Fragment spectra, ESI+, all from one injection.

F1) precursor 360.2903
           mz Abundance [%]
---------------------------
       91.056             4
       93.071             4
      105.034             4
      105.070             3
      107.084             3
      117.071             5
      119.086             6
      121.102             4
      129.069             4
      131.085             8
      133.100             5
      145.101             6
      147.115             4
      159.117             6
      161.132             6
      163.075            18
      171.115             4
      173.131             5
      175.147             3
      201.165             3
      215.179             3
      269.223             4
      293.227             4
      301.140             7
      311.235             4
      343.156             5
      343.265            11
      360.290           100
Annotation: Ion formula C23H38NO2+; adduct and structure open. Estimated probability 0.97. Retention 3.8 min.
Assigned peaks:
  m/z 105.034 C7H5O+
  m/z 105.070 C8H9+
  m/z 107.084 C8H11+
  m/z 117.071 C9H9+
  m/z 119.086 C9H11+
  m/z 121.102 C9H13+
  m/z 129.069 C10H9+
  m/z 131.085 C10H11+
  m/z 133.100 C10H13+
  m/z 145.101 C11H13+
  m/z 159.117 C12H15+
  m/z 161.132 C12H17+
  m/z 163.075 C10H11O2+
  m/z 175.147 C13H19+
  m/z 201.165 C15H21+
  m/z 215.179 C16H23+
  m/z 293.227 C22H29+ (loss of CH9NO2)
  m/z 311.235 C22H31O+ (loss of CH7NO)
  m/z 343.265 C23H35O2+ (loss of NH3)
  m/z 360.290 C23H38NO2+ (precursor)

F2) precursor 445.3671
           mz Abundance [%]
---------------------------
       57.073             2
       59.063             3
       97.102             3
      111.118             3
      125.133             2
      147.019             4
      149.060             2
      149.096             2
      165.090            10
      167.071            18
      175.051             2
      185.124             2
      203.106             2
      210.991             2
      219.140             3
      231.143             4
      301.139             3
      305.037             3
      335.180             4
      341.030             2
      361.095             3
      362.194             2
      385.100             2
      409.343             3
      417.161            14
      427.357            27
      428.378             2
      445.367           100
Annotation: Ion formula C29H49O3+; adduct and structure open. Estimated probability 0.94. Retention 3.8 min.
Assigned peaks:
  m/z 97.102 C7H13+
  m/z 111.118 C8H15+
  m/z 125.133 C9H17+
  m/z 149.060 C9H9O2+
  m/z 149.096 C10H13O+
  m/z 165.090 C10H13O2+
  m/z 167.071 C9H11O3+
  m/z 203.106 C13H15O2+
  m/z 427.357 C29H47O2+ (loss of H2O)
  m/z 445.367 C29H49O3+ (precursor)
Possible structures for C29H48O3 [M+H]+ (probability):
  15% b-hydroxy-4b-methyl-5a-cholest-7-ene-4a-carboxylate, CC(C)CCCC(C)C1CCC2C3=CCC4C(C)(CCC(O)C4(C)C(=O)O)C3CCC21C
  85% other

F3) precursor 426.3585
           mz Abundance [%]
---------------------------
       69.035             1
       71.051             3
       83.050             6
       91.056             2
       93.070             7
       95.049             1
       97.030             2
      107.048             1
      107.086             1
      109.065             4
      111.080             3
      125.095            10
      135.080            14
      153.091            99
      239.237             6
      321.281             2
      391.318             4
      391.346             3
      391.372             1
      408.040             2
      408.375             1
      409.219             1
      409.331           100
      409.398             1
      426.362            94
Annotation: Best ion formula, uncertain: C25H48NO4+. Estimated probability 0.76. Retention 3.9 min.
Assigned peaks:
  m/z 83.050 C5H7O+
  m/z 93.070 C7H9+
  m/z 109.065 C7H9O+
  m/z 125.095 C8H13O+
  m/z 135.080 C9H11O+
  m/z 153.091 C9H13O2+
  m/z 239.237 C16H31O+
  m/z 409.331 C25H45O4+ (loss of NH3)
  m/z 426.362 C25H48NO4+ (precursor)

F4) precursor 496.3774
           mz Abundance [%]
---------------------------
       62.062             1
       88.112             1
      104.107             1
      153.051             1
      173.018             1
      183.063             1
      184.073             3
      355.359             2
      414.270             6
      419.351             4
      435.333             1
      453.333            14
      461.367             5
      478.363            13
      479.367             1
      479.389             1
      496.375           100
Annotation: Ion formula C25H55NO6P+; adduct and structure open. Estimated probability 0.92. Retention 3.9 min.
Assigned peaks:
  m/z 88.112 C5H14N+
  m/z 104.107 C5H14NO+
  m/z 184.073 C5H15NO4P+
  m/z 355.359 C23H47O2+
  m/z 453.333 C23H50O6P+ (loss of C2H5N)
  m/z 478.363 C25H53NO5P+ (loss of H2O)
  m/z 496.375 C25H55NO6P+ (precursor)

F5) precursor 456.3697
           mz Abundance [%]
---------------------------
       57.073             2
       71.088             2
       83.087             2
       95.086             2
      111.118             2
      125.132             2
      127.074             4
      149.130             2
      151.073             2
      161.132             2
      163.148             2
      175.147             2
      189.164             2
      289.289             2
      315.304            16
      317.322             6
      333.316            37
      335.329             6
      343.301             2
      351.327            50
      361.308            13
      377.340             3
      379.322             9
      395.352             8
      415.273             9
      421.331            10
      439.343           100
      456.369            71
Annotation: Likely formula C26H46O5 ([M+NH4]+, ion C26H50NO5+). Estimated probability 0.99. Retention 4.0 min.
Assigned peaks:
  m/z 315.304 C23H39+
  m/z 317.322 C23H41+
  m/z 333.316 C23H41O+
  m/z 335.329 C23H43O+
  m/z 351.327 C23H43O2+
  m/z 361.308 C24H41O2+ (loss of C2H9NO3)
  m/z 379.322 C24H43O3+ (loss of C2H7NO2)
  m/z 395.352 C25H47O3+ (loss of CH3NO2)
  m/z 421.331 C26H45O4+ (loss of H2O + NH3)
  m/z 439.343 C26H47O5+ (loss of NH3)
  m/z 456.369 C26H50NO5+ (precursor)
Possible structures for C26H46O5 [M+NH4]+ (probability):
  46% CCCCCCCCCCCCCCCCCC=C1CC(CO)(COC(C)=O)OC1=O
  54% other

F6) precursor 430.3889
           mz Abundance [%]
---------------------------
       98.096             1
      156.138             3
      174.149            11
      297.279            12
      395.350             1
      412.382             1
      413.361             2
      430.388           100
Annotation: Ion formula C25H52NO4+; adduct and structure open. Class: Fatty Acyls. Estimated probability 1.00. Retention 4.1 min.
Assigned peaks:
  m/z 98.096 C6H12N+
  m/z 156.138 C9H18NO+
  m/z 174.149 C9H20NO2+
  m/z 297.279 C19H37O2+
  m/z 395.350 C25H47O3+ (loss of H2O + NH3)
  m/z 412.382 C25H50NO3+ (loss of H2O)
  m/z 413.361 C25H49O4+ (loss of NH3)
  m/z 430.388 C25H52NO4+ (precursor)

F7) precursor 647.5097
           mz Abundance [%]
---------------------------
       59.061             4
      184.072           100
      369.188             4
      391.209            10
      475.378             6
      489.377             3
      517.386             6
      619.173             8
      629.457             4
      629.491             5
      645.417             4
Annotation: SM 30:1;O2, C35H71N2O6P, [M+H]+; sphingomyelin by its class-specific fragments. Retention 4.4 min.
Assigned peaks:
  m/z 59.061 C2H7N2+
  m/z 184.072 C5H15NO4P+

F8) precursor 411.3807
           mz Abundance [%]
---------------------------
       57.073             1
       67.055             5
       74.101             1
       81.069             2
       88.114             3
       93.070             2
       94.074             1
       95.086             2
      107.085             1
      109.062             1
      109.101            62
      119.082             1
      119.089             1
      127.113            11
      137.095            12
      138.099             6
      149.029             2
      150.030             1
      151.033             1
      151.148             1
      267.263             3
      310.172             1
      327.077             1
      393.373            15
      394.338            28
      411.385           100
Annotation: Ion formula C26H51O3+; adduct and structure open. Estimated probability 1.00. Retention 4.6 min.
Assigned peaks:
  m/z 67.055 C5H7+
  m/z 109.101 C8H13+
  m/z 127.113 C8H15O+
  m/z 393.373 C26H49O2+ (loss of H2O)
  m/z 411.385 C26H51O3+ (precursor)

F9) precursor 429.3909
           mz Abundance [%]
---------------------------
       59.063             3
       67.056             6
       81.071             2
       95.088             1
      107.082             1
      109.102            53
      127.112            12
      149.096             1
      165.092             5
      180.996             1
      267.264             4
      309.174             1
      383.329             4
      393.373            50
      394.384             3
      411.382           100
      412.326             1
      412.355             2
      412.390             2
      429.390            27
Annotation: Likely formula C26H52O4 ([M+H]+, ion C26H53O4+). Class: Fatty Acyls. Estimated probability 1.00. Retention 4.6 min.
Assigned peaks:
  m/z 109.102 C8H13+
  m/z 127.112 C8H15O+
  m/z 393.373 C26H49O2+ (loss of 2 H2O)
  m/z 411.382 C26H51O3+ (loss of H2O)
  m/z 429.390 C26H53O4+ (precursor)

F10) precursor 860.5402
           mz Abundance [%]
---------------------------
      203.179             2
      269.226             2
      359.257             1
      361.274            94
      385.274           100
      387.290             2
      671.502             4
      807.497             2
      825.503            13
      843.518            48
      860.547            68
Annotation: Best ion formula, uncertain: C48H79NO10P+. Retention 4.6 min.
Assigned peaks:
  m/z 361.274 C23H37O3+
  m/z 825.503 C48H74O9P+ (loss of H2O + NH3)
  m/z 843.518 C48H76O10P+ (loss of NH3)
  m/z 860.547 C48H79NO10P+ (precursor)

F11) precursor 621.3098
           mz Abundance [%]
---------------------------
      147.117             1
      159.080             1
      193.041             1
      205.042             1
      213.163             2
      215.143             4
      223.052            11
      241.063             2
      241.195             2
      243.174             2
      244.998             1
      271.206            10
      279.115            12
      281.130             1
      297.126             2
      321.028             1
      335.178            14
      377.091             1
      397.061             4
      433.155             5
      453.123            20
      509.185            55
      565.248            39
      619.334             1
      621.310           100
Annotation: Likely formula C33H50O7P2 ([M+H]+, ion C33H51O7P2+). Estimated probability 0.95. Retention 4.7 min.
Assigned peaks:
  m/z 215.143 C15H19O+
  m/z 223.052 C11H12O3P+
  m/z 271.206 C19H27O+
  m/z 397.061 C17H19O7P2+
  m/z 433.155 C19H31O7P2+
  m/z 453.123 C21H27O7P2+
  m/z 509.185 C25H35O7P2+
  m/z 565.248 C29H43O7P2+ (loss of C4H8)
  m/z 621.310 C33H51O7P2+ (precursor)
Possible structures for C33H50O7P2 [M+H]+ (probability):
  30% CC(C)(C)c1ccc(OP2OCC3(CO2)COP(=O)(Oc2ccc(C(C)(C)C)cc2C(C)(C)C)OC3)c(C(C)(C)C)c1
  4% CC(C)(C)c1ccc(OP2(=O)OCC3(CO2)COP(=O)(c2ccc(C(C)(C)C)cc2C(C)(C)C)OC3)c(C(C)(C)C)c1 (in silico)
  66% other

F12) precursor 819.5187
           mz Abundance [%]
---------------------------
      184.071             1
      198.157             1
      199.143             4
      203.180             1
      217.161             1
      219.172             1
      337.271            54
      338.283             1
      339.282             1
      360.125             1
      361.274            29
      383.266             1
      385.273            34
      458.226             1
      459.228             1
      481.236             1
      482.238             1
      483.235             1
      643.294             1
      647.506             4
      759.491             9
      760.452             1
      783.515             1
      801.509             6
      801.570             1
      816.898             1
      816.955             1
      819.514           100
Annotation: Best ion formula, uncertain: C46H76O10P+. Retention 4.7 min.
Assigned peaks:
  m/z 337.271 C21H37O3+
  m/z 361.274 C23H37O3+
  m/z 759.491 C44H72O8P+ (loss of C2H4O2)
  m/z 801.509 C46H74O9P+ (loss of H2O)
  m/z 819.514 C46H76O10P+ (precursor)

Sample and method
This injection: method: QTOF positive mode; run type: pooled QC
Title: Metabolomics Workbench ST000683 - GNPS - Untargeted Lipidomics for hepatic lipid profile wild type versus knockout
Accession: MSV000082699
